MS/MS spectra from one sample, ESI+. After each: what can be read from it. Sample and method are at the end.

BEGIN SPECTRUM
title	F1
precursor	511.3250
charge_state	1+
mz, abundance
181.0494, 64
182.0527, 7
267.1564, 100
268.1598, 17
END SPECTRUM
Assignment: Fragments: 267.1564 C13H24NaO4+, 181.0494 C9H9O4+. The ion is C26H48NaO8+. Confidence 0.98. Retention 2.6 min.

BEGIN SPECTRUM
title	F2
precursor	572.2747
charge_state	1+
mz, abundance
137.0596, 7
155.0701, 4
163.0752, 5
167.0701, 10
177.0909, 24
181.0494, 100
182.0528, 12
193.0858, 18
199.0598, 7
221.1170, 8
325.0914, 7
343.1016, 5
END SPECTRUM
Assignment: Unassigned. Retention 2.6 min.

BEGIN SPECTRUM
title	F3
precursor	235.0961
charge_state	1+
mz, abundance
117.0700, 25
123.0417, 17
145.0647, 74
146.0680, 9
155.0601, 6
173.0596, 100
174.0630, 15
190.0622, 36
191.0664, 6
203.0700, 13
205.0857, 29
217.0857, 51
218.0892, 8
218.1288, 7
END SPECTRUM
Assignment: Main product ions: 217.0857 C13H13O3+, 205.0857 C12H13O3+, 173.0596 C11H9O2+, 145.0647 C10H9O+. The ion is C13H15O4+. Confidence 1.00. Retention 2.7 min.

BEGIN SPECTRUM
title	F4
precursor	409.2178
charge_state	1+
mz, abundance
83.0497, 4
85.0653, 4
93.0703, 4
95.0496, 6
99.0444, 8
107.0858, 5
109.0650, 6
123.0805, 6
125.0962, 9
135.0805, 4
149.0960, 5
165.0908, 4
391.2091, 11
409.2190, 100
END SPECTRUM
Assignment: The ion is C20H34NaO7+. Confidence 0.90. Retention 2.9 min.

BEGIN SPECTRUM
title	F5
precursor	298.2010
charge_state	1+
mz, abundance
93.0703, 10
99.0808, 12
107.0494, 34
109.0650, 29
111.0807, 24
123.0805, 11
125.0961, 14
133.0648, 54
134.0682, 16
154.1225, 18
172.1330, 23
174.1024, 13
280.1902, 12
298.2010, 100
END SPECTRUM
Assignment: Fragment formulas: 133.0648 C9H9O+, 111.0807 C7H11O+, 109.0650 C7H9O+, 107.0494 C7H7O+. The ion is C16H28NO4+. Confidence 1.00. Retention 3.4 min.

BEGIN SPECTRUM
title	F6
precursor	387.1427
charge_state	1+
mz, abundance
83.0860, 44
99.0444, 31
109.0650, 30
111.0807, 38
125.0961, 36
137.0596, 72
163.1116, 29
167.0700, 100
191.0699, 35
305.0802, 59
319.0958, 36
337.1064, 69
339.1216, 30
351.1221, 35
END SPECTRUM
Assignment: Fragments: 337.1064 C20H17O5+, 167.0700 C9H11O3+, 137.0596 C8H9O2+. The ion is C21H23O7+. Confidence 1.00. Retention 3.5 min.

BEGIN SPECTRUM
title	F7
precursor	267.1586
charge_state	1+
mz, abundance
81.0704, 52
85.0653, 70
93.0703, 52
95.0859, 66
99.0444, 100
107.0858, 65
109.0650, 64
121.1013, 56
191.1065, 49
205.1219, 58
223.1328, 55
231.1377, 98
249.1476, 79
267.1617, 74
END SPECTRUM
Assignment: No confident match or formula. Retention 4.1 min.

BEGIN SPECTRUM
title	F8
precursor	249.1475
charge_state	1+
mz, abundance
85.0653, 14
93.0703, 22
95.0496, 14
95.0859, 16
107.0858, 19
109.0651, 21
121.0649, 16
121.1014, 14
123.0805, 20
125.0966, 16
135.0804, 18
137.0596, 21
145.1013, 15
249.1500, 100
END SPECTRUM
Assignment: Peaks explained: 137.0596 C8H9O2+, 109.0651 C7H9O+, 107.0858 C8H11+, 93.0703 C7H9+. The ion is C15H21O3+. Confidence 1.00. Possibly an in-source product of F7. Retention 4.2 min.

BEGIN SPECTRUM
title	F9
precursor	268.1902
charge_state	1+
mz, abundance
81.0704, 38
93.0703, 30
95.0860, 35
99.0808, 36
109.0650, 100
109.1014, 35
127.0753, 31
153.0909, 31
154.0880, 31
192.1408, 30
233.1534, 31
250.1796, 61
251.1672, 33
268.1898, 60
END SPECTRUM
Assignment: Fragments: 250.1796 C15H24NO2+, 109.0650 C7H9O+. The ion is C15H26NO3+. Confidence 0.99. Retention 4.2 min.

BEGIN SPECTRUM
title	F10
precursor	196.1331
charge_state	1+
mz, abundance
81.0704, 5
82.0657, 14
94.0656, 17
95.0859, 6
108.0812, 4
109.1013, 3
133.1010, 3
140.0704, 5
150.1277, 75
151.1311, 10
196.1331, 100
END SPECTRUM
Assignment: Main product ions: 150.1277 C10H16N+, 95.0859 C7H11+, 94.0656 C6H8N+, 82.0657 C5H8N+. The ion is C11H18NO2+. Confidence 1.00. Retention 4.4 min.

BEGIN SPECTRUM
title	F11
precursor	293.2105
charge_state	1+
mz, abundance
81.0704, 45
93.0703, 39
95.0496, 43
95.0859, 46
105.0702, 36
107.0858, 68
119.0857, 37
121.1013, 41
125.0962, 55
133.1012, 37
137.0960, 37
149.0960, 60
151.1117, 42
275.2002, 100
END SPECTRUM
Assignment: Unknown. Retention 4.6 min.

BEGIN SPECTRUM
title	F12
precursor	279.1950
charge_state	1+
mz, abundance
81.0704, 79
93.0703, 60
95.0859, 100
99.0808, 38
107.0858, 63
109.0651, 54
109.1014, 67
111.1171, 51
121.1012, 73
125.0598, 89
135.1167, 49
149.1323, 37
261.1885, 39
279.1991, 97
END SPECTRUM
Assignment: Main product ions: 125.0598 C7H9O2+, 109.1014 C8H13+, 95.0859 C7H11+, 81.0704 C6H9+. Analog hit: b-Caryophyllene oxide | C=C1CCC2OC2(C)CCC2C1CC2(C)C | [M+H]+ | delta +58.0055 | +C2H2O2. (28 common, 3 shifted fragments) That gives C17H26O3 ([M+H]+). Treat the relationship as a lead only. Retention 4.6 min.

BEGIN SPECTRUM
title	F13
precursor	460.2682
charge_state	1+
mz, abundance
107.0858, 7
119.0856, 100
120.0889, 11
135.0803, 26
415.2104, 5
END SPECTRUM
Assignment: Assigned ions: 415.2104 C24H31O6+, 119.0856 C9H11+, 107.0858 C8H11+. Formula C26H34O6 ([M+NH4]+), rings plus double bonds: 10. No structure assigned. Retention 4.9 min.

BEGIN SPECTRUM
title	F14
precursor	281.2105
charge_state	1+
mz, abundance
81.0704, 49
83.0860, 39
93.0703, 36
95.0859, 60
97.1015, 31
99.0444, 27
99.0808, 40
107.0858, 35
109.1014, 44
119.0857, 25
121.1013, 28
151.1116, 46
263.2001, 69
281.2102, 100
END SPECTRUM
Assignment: Peaks explained: 263.2001 C17H27O2+, 95.0859 C7H11+, 81.0704 C6H9+. Likely formula C17H28O3 ([M+H]+, ion C17H29O3+). Confidence 0.97. Retention 5.0 min.

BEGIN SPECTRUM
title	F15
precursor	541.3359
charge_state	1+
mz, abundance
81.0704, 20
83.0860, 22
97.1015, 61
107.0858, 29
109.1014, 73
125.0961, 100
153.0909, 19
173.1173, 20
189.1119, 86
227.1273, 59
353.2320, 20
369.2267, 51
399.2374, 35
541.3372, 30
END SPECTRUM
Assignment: Main product ions: 399.2374 C21H35O7+, 369.2267 C20H33O6+, 227.1273 C12H19O4+, 189.1119 C9H17O4+, 109.1014 C8H13+, 97.1015 C7H13+. Level 4: C29H49O9+. Retention 5.1 min.

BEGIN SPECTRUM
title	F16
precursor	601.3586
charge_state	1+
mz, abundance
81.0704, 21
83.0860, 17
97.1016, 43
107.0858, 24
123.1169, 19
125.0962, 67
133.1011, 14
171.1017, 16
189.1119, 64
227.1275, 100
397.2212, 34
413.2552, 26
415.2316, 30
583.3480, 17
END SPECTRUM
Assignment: The ion is C31H53O11+. Another ion of the same compound would help confirm this. Confidence 0.93. Retention 5.1 min.

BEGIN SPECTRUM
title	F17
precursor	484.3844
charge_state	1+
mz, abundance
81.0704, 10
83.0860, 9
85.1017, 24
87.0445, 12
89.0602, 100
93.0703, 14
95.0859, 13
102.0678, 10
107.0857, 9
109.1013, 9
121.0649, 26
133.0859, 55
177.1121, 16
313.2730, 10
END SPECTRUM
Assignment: Likely formula C24H50O8 ([M+NH4]+, ion C24H54NO8+). Class: Organooxygen compounds. Confidence 0.94. Retention 5.3 min.
Chance of each structure for C24H50O8 [M+NH4]+: 0.50 CCCCCCCCCCOCCOCCOCCOCCOCCOCCOCCO; 0.50 other

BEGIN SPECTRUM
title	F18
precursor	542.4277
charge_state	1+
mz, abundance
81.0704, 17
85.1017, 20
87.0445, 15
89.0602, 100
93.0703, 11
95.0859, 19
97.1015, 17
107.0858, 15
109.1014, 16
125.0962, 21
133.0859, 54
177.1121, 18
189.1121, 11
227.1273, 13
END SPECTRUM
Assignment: Likely formula C27H56O9 ([M+NH4]+, ion C27H60NO9+). Class: Organooxygen compounds. Confidence 0.92. Retention 5.4 min.
Chance of each structure for C27H56O9 [M+NH4]+: 0.52 CCCCCCCCCCCOCCOCCOCCOCCOCCOCCOCCOCCO; 0.48 other

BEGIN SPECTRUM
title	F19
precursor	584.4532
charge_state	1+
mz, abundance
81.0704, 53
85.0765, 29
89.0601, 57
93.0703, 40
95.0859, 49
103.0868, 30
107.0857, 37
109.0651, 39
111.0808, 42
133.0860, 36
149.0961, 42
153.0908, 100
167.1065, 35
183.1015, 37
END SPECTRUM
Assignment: Assigned ions: 111.0808 C7H11O+, 95.0859 C7H11+, 93.0703 C7H9+, 81.0704 C6H9+. The ion is C33H62NO7+. Confidence 0.93. Retention 5.9 min.

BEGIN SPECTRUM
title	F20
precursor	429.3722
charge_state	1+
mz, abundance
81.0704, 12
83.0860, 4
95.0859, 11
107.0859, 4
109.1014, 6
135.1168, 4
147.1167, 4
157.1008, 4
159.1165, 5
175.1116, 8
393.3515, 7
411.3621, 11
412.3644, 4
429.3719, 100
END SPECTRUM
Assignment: Fragments: 411.3621 C29H47O+, 95.0859 C7H11+, 81.0704 C6H9+. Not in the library, but it fragments like 7-Oxocholesterol (CC(C)CCCC(C)C1CCC2C3C(=O)C=C4CC(O)CCC4(C)C3CCC12C) offset by +28.0313 = +C2H4. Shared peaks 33, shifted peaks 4. Likely C29H48O2, observed as [M+H]+. The scaffold is a hypothesis. Retention 6.4 min.

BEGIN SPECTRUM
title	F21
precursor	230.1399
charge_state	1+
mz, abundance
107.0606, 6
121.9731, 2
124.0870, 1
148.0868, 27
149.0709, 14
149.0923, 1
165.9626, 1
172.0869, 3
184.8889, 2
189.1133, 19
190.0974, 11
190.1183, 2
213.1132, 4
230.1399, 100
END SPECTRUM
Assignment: Fragments: 189.1133 C10H13N4+, 148.0868 C8H10N3+. The ion is C12H16N5+. Confidence 0.94. Retention 7.8 min.

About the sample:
Source given for the study: drinking fountain
Mass spectrometer: Q Exactive
Preparation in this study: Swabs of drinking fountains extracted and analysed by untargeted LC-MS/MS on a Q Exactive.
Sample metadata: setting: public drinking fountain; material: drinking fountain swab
Dataset: Wide MS Course Human Habitat Group 5
